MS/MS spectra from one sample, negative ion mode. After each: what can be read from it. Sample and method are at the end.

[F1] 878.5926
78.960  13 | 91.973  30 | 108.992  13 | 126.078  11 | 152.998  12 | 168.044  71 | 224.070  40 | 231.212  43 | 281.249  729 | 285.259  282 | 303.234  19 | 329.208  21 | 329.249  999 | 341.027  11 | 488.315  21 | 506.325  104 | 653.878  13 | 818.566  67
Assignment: Level 3: PC 18:1_22:5 | C48H84NO8P | [M+HCOO]-. Double-bond positions are not determined. Observed at 582 s. Collision energy 27.5.
Peak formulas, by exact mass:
  168.044: C4H11NO4P-
  224.070: C7H15NO5P-
  231.212: C17H27-
  281.249: C18H33O2-
  285.259: C21H33-
  329.249: C22H33O2-
  506.325: C25H49NO7P-
  818.566: C47H81NO8P-

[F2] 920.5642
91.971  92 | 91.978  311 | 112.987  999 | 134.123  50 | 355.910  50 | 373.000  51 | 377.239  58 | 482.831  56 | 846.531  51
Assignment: The ion is C48H84NNaO12P-. Another ion of the same compound would help confirm this. Observed at 568 s. Collision energy 27.5.

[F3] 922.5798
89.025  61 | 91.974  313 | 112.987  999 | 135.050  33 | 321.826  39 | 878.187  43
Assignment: The ion is C48H86NNaO12P-. Another ion of the same compound would help confirm this. Observed at 590 s. Collision energy 27.5.
Peak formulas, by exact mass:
  89.025: C3H5O3-

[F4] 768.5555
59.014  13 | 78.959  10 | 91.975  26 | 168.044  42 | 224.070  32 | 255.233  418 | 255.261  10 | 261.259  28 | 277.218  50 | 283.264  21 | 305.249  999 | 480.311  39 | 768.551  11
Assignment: C43H79NO8P-; most likely C43H80NO8P as [M-H]-. No structure assigned. Likely class: Glycerophospholipids. Observed at 612 s. Collision energy 27.5.
Peak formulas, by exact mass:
  168.044: C4H11NO4P-
  255.233: C16H31O2-
  277.218: C18H29O2-
  305.249: C20H33O2-
  768.551: precursor
Structure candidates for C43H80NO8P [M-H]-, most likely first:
  PE-NMe2(16:0/20:3(5Z,8Z,11Z)), CCCCCCCCC=CCC=CCC=CCCCC(=O)OC(COC(=O)CCCCCCCCCCCCCCC)COP(=O)(O)OCCN(C)C: 28%
  PE-NMe2(20:3(8Z,11Z,14Z)/16:0), CCCCCC=CCC=CCC=CCCCCCCC(=O)OCC(COP(=O)(O)OCCN(C)C)OC(=O)CCCCCCCCCCCCCCC: 12%
  PE-NMe2(18:3(6Z,9Z,12Z)/18:0), CCCCCC=CCC=CCC=CCCCCC(=O)OCC(COP(=O)(O)OCCN(C)C)OC(=O)CCCCCCCCCCCCCCCCC: 4%
  not listed: 56%

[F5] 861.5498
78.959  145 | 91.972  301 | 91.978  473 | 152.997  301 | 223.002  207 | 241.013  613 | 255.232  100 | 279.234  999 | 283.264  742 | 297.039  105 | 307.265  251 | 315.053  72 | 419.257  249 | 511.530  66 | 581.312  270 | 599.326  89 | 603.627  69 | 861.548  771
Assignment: phosphatidylinositol; PI 18:0_18:2; C45H83O13P; [M-H]-. Double-bond positions are not determined. Observed at 613 s. Collision energy 27.5.
Peak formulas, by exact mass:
  78.959: O3P-
  152.997: C3H6O5P-
  223.002: C6H8O7P-
  241.013: C6H10O8P-
  255.232: C16H31O2-
  279.234: C18H31O2-
  283.264: C18H35O2-
  307.265: C20H35O2-
  315.053: C16H11O7-
  511.530: C37H67-
  581.312: C27H50O11P-
  599.326: C27H52O12P-
  861.548: precursor

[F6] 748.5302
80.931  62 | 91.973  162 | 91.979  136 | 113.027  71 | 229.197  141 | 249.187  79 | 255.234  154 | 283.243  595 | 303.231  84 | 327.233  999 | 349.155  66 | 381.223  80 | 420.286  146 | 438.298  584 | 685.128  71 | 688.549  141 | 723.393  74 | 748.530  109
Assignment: C43H75NO7P-; most likely C43H76NO7P as [M-H]-. No structure assigned. Likely class: Glycerophospholipids. Observed at 606 s. Collision energy 27.5.
Peak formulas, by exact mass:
  229.197: C17H25-
  249.187: C16H25O2-
  255.234: C16H31O2-
  283.243: C21H31-
  303.231: C20H31O2-
  420.286: C21H43NO5P-
  438.298: C21H45NO6P-
  748.530: precursor

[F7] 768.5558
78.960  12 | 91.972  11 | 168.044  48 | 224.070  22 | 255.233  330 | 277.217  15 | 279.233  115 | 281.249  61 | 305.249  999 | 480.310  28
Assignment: C43H79NO8P-; most likely C43H80NO8P as [M-H]-. No structure assigned. Likely class: Glycerophospholipids. Observed at 590 s. Collision energy 27.5.
Peak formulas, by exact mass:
  168.044: C4H11NO4P-
  255.233: C16H31O2-
  279.233: C18H31O2-
  281.249: C18H33O2-
  305.249: C20H33O2-
Structure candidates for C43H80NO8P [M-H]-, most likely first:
  PE-NMe2(16:0/20:3(5Z,8Z,11Z)), CCCCCCCCC=CCC=CCC=CCCCC(=O)OC(COC(=O)CCCCCCCCCCCCCCC)COP(=O)(O)OCCN(C)C: 28%
  PE-NMe2(20:3(8Z,11Z,14Z)/16:0), CCCCCC=CCC=CCC=CCCCCCCC(=O)OCC(COP(=O)(O)OCCN(C)C)OC(=O)CCCCCCCCCCCCCCC: 12%
  PE-NMe2(18:3(6Z,9Z,12Z)/18:0), CCCCCC=CCC=CCC=CCCCCC(=O)OCC(COP(=O)(O)OCCN(C)C)OC(=O)CCCCCCCCCCCCCCCCC: 4%
  not listed: 56%

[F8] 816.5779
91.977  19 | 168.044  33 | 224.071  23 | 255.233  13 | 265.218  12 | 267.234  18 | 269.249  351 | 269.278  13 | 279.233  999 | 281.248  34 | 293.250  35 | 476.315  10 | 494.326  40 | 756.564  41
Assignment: Fragments are those of a phosphatidylcholine. Mass fits PC 17:0_18:2, C43H82NO8P, as [M+HCOO]-. Chain lengths come from the fragments; sn-positions and double-bond positions are open. Observed at 612 s. Collision energy 27.5.
Peak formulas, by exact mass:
  269.249: C17H33O2-
  279.233: C18H31O2-

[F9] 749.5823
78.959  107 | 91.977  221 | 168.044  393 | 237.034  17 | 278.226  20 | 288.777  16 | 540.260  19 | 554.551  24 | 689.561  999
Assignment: Fragments are those of a sphingomyelin. Mass fits SM 34:0;O2, C39H81N2O6P, as [M+HCOO]-. Only the total of carbons and double bonds is known. Observed at 546 s. Collision energy 27.5.
Peak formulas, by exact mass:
  78.959: O3P-
  168.044: C4H11NO4P-
  689.561: C38H78N2O6P-

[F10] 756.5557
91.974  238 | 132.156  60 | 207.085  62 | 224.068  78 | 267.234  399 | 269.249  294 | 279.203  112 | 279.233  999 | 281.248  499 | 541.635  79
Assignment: C42H79NO8P-; most likely C42H80NO8P as [M-H]-. No structure assigned. Likely class: Glycerophospholipids. Observed at 590 s. Collision energy 27.5.
Peak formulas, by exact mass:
  224.068: C7H15NO5P-
  267.234: C17H31O2-
  269.249: C17H33O2-
  279.233: C18H31O2-
  281.248: C18H33O2-

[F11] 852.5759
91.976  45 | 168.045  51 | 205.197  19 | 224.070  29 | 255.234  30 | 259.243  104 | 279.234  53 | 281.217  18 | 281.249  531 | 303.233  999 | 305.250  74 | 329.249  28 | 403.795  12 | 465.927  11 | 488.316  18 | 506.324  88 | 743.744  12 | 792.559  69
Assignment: Fragments are those of a phosphatidylcholine. Mass fits PC 18:1_20:4, C46H82NO8P, as [M+HCOO]-. Chain lengths come from the fragments; sn-positions and double-bond positions are open. Observed at 553 s. Collision energy 27.5.
Peak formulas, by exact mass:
  259.243: C19H31-
  279.234: C18H31O2-
  281.249: C18H33O2-
  303.233: C20H31O2-
  305.250: C20H33O2-
  506.324: C25H49NO7P-
  792.559: C45H79NO8P-

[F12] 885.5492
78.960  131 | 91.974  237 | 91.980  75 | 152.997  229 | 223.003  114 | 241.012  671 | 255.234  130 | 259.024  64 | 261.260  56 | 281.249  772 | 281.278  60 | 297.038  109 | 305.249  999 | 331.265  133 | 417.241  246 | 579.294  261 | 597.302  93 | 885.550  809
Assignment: Lipid: PI 18:1_20:3 (C47H83O13P, [M-H]-). Chain lengths come from the fragments; sn-positions and double-bond positions are open. Observed at 546 s. Collision energy 27.5.
Peak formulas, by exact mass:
  78.960: O3P-
  152.997: C3H6O5P-
  241.012: C6H10O8P-
  255.234: C16H31O2-
  261.260: C19H33-
  281.249: C18H33O2-
  305.249: C20H33O2-
  331.265: C22H35O2-
  417.241: C21H38O6P-
  579.294: C27H48O11P-
  597.302: C27H50O12P-
  885.550: precursor

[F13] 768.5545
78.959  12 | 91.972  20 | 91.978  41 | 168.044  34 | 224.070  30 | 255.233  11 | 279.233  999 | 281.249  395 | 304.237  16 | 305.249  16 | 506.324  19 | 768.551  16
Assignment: C43H79NO8P-; most likely C43H80NO8P as [M-H]-. No structure assigned. Likely class: Glycerophospholipids. Observed at 546 s. Collision energy 27.5.
Peak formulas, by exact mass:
  279.233: C18H31O2-
  281.249: C18H33O2-
  768.551: precursor
Structure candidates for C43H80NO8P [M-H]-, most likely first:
  PE-NMe2(18:2(9Z,12Z)/18:1(9Z)), CCCCCC=CCC=CCCCCCCCC(=O)OCC(COP(=O)(O)OCCN(C)C)OC(=O)CCCCCCCC=CCCCCCCCC: 14%
  PE-NMe2(18:1(9Z)/18:2(9Z,12Z)), CCCCCC=CCC=CCCCCCCCC(=O)OC(COC(=O)CCCCCCCC=CCCCCCCCC)COP(=O)(O)OCCN(C)C: 3%
  not listed: 83%

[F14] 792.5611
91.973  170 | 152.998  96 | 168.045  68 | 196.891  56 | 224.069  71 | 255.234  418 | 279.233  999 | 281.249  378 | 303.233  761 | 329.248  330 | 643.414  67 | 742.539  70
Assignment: The ion is C45H79NO8P-. Likely class: Glycerophospholipids. Observed at 553 s. Collision energy 27.5.
Peak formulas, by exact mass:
  224.069: C7H15NO5P-
  255.234: C16H31O2-
  279.233: C18H31O2-
  281.249: C18H33O2-
  303.233: C20H31O2-
  329.248: C22H33O2-
  742.539: C41H77NO8P-

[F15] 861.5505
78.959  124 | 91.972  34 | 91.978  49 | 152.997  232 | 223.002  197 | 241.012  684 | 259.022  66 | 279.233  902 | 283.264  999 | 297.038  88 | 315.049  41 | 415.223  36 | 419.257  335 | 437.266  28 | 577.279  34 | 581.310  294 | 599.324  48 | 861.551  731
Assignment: phosphatidylinositol; PI 18:0_18:2; C45H83O13P; [M-H]-. Observed at 589 s. Collision energy 27.5.
Peak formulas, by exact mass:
  78.959: O3P-
  152.997: C3H6O5P-
  223.002: C6H8O7P-
  241.012: C6H10O8P-
  279.233: C18H31O2-
  283.264: C18H35O2-
  315.049: C9H16O10P-
  581.310: C27H50O11P-
  599.324: C27H52O12P-
  861.551: precursor

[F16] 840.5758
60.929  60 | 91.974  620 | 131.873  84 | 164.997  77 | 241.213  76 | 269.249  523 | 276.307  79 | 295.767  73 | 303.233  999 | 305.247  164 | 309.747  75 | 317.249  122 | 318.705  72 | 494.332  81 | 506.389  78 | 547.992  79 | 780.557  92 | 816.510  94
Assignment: phosphatidylcholine; PC 17:0_20:4; C45H82NO8P; [M+HCOO]-. Double-bond positions are not determined. Observed at 583 s. Collision energy 27.5.
Peak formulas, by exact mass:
  164.997: C4H6O5P-
  269.249: C17H33O2-
  303.233: C20H31O2-
  305.247: C20H33O2-
  317.249: C21H33O2-
  506.389: C30H52NO5-
  780.557: C44H79NO8P-

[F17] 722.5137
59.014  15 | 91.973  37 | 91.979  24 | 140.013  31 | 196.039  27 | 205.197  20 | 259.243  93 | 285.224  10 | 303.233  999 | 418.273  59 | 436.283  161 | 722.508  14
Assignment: C41H73NO7P-; most likely C41H74NO7P as [M-H]-. No structure assigned. Likely class: Glycerophospholipids. Observed at 612 s. Collision energy 27.5.
Peak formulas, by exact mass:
  259.243: C19H31-
  303.233: C20H31O2-
  418.273: C21H41NO5P-
  436.283: C21H43NO6P-
  722.508: precursor

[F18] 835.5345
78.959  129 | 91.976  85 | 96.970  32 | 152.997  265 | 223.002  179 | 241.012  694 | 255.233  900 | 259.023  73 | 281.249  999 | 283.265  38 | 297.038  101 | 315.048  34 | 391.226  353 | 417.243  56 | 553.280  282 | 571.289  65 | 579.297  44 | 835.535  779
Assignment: PI 16:0_18:1, C43H81O13P, [M-H]-; phosphatidylinositol by its class-specific fragments. Chain lengths come from the fragments; sn-positions and double-bond positions are open. Observed at 564 s. Collision energy 27.5.
Peak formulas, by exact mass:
  78.959: O3P-
  152.997: C3H6O5P-
  223.002: C6H8O7P-
  241.012: C6H10O8P-
  255.233: C16H31O2-
  259.023: C6H12O9P-
  281.249: C18H33O2-
  297.038: C9H14O9P-
  553.280: C25H46O11P-
  571.289: C25H48O12P-
  579.297: C27H48O11P-
  835.535: precursor

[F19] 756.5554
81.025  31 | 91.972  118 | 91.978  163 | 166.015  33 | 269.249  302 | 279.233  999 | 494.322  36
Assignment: C42H79NO8P-; most likely C42H80NO8P as [M-H]-. No structure assigned. Likely class: Glycerophospholipids. Observed at 613 s. Collision energy 27.5.
Peak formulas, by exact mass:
  269.249: C17H33O2-
  279.233: C18H31O2-

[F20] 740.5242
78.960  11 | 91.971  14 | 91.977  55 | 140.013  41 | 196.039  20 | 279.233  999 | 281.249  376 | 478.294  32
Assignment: PE 18:1_18:2, C41H76NO8P, [M-H]-; phosphatidylethanolamine by its class-specific fragments. Observed at 582 s. Collision energy 27.5.
Peak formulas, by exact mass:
  140.013: C2H7NO4P-
  279.233: C18H31O2-
  281.249: C18H33O2-

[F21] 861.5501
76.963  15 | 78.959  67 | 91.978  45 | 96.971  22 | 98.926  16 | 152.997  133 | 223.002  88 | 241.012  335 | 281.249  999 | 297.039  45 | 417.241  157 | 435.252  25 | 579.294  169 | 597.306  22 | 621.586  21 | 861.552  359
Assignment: Lipid: PI 18:1_18:1 (C45H83O13P, [M-H]-). Observed at 567 s. Collision energy 27.5.
Peak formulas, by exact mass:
  78.959: O3P-
  152.997: C3H6O5P-
  223.002: C6H8O7P-
  241.012: C6H10O8P-
  281.249: C18H33O2-
  297.039: C9H14O9P-
  417.241: C21H38O6P-
  579.294: C27H48O11P-
  861.552: precursor

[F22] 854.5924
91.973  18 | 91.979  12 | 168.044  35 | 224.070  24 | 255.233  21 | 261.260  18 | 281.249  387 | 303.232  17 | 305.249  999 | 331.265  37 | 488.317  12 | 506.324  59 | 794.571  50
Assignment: Lipid: PC 18:1_20:3 (C46H84NO8P, [M+HCOO]-). Double-bond positions are not determined. Observed at 620 s. Collision energy 27.5.
Peak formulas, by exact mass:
  281.249: C18H33O2-
  305.249: C20H33O2-
  506.324: C25H49NO7P-
  794.571: C45H81NO8P-

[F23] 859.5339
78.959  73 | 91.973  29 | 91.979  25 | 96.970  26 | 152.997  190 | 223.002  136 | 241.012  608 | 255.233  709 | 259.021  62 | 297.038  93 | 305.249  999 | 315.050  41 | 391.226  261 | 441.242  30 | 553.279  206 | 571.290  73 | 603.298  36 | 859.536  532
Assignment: [M-H]- of PI 16:0_20:3, C45H81O13P (rule-based lipid annotation). Double-bond positions are not determined. Observed at 545 s. Collision energy 27.5.
Peak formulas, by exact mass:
  78.959: O3P-
  152.997: C3H6O5P-
  223.002: C6H8O7P-
  241.012: C6H10O8P-
  255.233: C16H31O2-
  305.249: C20H33O2-
  553.279: C25H46O11P-
  571.290: C25H48O12P-
  859.536: precursor

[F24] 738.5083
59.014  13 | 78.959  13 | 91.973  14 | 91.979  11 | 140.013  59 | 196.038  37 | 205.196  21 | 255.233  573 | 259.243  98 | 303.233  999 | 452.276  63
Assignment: Level 3: PE 16:0_20:4 | C41H74NO8P | [M-H]-. Double-bond positions are not determined. Observed at 549 s. Collision energy 27.5.
Peak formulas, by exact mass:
  140.013: C2H7NO4P-
  255.233: C16H31O2-
  259.243: C19H31-
  303.233: C20H31O2-
  452.276: C21H43NO7P-

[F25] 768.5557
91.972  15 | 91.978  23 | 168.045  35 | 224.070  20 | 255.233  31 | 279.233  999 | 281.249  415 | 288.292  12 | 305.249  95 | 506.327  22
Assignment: C43H79NO8P-; most likely C43H80NO8P as [M-H]-. No structure assigned. Likely class: Glycerophospholipids. Observed at 567 s. Collision energy 27.5.
Peak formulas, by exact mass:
  279.233: C18H31O2-
  281.249: C18H33O2-
  305.249: C20H33O2-
Structure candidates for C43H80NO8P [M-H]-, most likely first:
  PE-NMe2(18:2(9Z,12Z)/18:1(9Z)), CCCCCC=CCC=CCCCCCCCC(=O)OCC(COP(=O)(O)OCCN(C)C)OC(=O)CCCCCCCC=CCCCCCCCC: 14%
  PE-NMe2(18:1(9Z)/18:2(9Z,12Z)), CCCCCC=CCC=CCCCCCCCC(=O)OC(COC(=O)CCCCCCCC=CCCCCCCCC)COP(=O)(O)OCCN(C)C: 3%
  not listed: 83%

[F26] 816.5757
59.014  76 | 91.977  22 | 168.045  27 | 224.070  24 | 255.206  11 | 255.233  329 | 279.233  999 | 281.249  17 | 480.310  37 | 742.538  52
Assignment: PC 16:0_18:2, C42H80NO8P, [M+CH3COO]-; phosphatidylcholine by its class-specific fragments. Observed at 546 s. Collision energy 27.5.
Peak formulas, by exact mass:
  59.014: C2H3O2-
  255.233: C16H31O2-
  279.233: C18H31O2-
  742.538: C41H77NO8P-

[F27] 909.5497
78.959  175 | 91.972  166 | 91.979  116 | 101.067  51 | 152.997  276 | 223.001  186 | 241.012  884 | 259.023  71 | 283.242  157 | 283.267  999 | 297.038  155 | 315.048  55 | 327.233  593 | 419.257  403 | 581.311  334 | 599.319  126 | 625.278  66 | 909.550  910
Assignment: phosphatidylinositol; PI 18:0_22:6; C49H83O13P; [M-H]-. Observed at 553 s. Collision energy 27.5.
Peak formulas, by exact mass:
  78.959: O3P-
  152.997: C3H6O5P-
  223.001: C6H8O7P-
  241.012: C6H10O8P-
  259.023: C6H12O9P-
  283.242: C21H31-
  283.267: C18H35O2-
  581.311: C27H50O11P-
  599.319: C27H52O12P-
  625.278: C31H46O11P-
  909.550: precursor

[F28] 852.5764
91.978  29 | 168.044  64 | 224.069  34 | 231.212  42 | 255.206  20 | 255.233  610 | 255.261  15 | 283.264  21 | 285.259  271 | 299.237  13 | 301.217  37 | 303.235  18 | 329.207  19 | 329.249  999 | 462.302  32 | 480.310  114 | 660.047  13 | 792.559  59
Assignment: [M+HCOO]- of PC 16:0_22:5, C46H82NO8P (rule-based lipid annotation). Observed at 574 s. Collision energy 27.5.
Peak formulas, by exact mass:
  168.044: C4H11NO4P-
  231.212: C17H27-
  255.233: C16H31O2-
  285.259: C21H33-
  329.249: C22H33O2-
  480.310: C23H47NO7P-
  792.559: C45H79NO8P-

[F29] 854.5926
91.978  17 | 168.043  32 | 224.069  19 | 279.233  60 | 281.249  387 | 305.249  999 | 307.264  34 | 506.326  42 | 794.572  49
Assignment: phosphatidylcholine; PC 18:1_20:3; C46H84NO8P; [M+HCOO]-. Observed at 596 s. Collision energy 27.5.
Peak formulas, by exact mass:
  279.233: C18H31O2-
  281.249: C18H33O2-
  305.249: C20H33O2-
  506.326: C25H49NO7P-
  794.572: C45H81NO8P-

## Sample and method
Source: Mus musculus
MS platform: Thermo Q Exactive Orbitrap
Treatment: vehicle
Medium: linoleic acid-enriched diet
Material: blood plasma
This injection: sample source: Plasma; diet: LA; chromatography: Reversed phase; Thermo Acclaim C30 (150 x 2.1mm,3um)
Study: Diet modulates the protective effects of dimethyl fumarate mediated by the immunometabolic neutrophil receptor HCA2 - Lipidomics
